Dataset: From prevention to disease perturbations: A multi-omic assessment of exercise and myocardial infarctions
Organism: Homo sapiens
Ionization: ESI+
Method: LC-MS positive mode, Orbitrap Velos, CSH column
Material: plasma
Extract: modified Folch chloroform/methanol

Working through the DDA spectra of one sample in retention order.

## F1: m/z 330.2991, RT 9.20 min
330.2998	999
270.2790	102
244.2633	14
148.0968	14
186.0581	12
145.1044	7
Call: The ion is C19H40NO3+. (p = 0.99).
Annotated peaks: 148.0968 C6H14NO3+; 244.2633 C15H34NO+ loss of C4H6O2; 270.2790 C17H36NO+ loss of C2H4O2; 330.2998 precursor

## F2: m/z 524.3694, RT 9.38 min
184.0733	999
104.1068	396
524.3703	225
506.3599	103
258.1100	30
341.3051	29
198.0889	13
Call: Lipid: LPC 18:0 (C26H54NO7P, [M+H]+). The spectrum gives chain length, not branching or attachment site.
Annotated peaks: 104.1068 C5H14NO+; 184.0733 C5H15NO4P+; 506.3599 C26H53NO6P+ loss of H2O; 524.3703 precursor

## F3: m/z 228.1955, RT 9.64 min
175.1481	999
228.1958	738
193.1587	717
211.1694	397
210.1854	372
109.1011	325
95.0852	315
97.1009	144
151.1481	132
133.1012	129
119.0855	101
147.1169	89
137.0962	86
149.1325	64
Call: The ion is C13H26NO2+. Class: Fatty Acyls. (p = 1.00).
Annotated peaks: 95.0852 C7H11+; 97.1009 C7H13+; 109.1011 C8H13+; 119.0855 C9H11+; 133.1012 C10H13+ loss of C3H13NO2; 147.1169 C11H15+ loss of C2H11NO2; 149.1325 C11H17+ loss of C2H9NO2; 151.1481 C11H19+ loss of C2H7NO2; 175.1481 C13H19+ loss of 2 H2O + NH3; 193.1587 C13H21O+ loss of H2O + NH3; 210.1854 C13H24NO+ loss of H2O; 211.1694 C13H23O2+ loss of NH3; 228.1958 precursor
